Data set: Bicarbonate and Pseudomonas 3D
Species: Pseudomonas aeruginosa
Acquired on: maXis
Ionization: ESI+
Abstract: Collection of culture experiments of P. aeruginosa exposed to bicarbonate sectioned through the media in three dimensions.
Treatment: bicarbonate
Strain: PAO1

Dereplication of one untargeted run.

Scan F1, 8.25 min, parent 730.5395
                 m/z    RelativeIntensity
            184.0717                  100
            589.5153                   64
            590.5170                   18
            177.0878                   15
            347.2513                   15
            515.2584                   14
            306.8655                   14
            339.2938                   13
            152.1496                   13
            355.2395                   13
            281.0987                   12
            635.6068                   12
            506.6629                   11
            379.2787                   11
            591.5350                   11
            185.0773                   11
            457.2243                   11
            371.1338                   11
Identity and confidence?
Ion formula C40H77NO8P+; adduct and structure open.
Peaks: 591.5350 C38H71O4+; 589.5153 C38H69O4+; 339.2938 C24H37N+•; 184.0717 C5H15NO4P+

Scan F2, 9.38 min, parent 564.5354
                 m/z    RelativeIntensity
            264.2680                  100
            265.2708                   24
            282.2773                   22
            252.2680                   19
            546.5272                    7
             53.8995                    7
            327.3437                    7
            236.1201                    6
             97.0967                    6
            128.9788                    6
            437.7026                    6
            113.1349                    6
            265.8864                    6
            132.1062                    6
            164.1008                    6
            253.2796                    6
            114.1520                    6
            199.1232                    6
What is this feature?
Head-group and chain ions give ceramide: Cer 18:1;O2/18:1, C36H69NO3, [M+H]+.
Peaks: 546.5272 C36H68NO2+ loss of H2O; 282.2773 C18H36NO+; 264.2680 C18H34N+; 252.2680 C17H34N+

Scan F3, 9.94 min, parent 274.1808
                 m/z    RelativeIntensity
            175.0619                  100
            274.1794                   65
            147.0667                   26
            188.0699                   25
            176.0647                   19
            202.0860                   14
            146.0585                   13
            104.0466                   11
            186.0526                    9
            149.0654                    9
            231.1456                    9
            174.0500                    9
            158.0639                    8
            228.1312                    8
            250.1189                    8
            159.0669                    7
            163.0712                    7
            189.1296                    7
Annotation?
Ion C17H24NO2+, likely [M+H]+ of C17H23NO2; structure open.
Peaks: 274.1794 C17H24NO2+ (precursor); 202.0860 C12H12NO2+ loss of C5H12; 188.0699 C11H10NO2+ loss of C6H14; 175.0619 C10H9NO2+•; 147.0667 C9H9NO+•
Structure candidates for C17H23NO2 [M+H]+, most likely first: 0.08 3-hydroxy-2-octyl-1H-quinolin-4-one, CCCCCCCCc1nc2ccccc2c(O)c1O (in silico); 0.07 1-hydroxy-2-octylquinolin-4-one, CCCCCCCCc1cc(=O)c2ccccc2n1O; 0.85 other

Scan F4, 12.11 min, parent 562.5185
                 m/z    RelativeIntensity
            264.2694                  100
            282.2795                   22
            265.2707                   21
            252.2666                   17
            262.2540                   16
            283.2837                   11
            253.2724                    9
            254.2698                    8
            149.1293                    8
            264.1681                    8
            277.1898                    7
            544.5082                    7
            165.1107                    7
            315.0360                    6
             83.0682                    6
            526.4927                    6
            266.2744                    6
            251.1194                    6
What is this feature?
Cer 18:1;O2/18:2, C36H67NO3, [M+H]+; ceramide by its class-specific fragments.
Peaks: 544.5082 C36H66NO2+ loss of H2O; 282.2795 C18H36NO+; 264.2694 C18H34N+; 262.2540 C18H32N+; 252.2666 C17H34N+

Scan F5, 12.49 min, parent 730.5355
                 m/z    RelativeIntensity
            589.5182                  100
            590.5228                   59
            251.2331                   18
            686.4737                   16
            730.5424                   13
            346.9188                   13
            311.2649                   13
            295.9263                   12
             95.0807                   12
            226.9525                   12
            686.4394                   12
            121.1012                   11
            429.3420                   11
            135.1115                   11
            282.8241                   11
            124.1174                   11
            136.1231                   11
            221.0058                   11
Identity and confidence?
phosphatidylethanolamine; PE 35:2; C40H76NO8P; [M+H]+.
Peaks: 730.5424 C40H77NO8P+ (precursor); 686.4737 C37H69NO8P+ loss of C3H8; 590.5228 C34H73NO4P+; 589.5182 C38H69O4+; 121.1012 C9H13+

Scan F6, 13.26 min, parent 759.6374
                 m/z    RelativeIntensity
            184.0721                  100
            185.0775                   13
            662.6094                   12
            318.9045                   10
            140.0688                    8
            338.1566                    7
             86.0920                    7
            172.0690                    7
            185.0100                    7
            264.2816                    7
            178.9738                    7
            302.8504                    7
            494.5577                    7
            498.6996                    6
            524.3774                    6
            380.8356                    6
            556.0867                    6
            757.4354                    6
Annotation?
Level 3: SM 38:1;O2 | C43H87N2O6P | [M+H]+. Only the total of carbons and double bonds is known.
Peaks: 185.0100 C6H6N2O3P+; 184.0721 C5H15NO4P+; 178.9738 C4H4O6P+
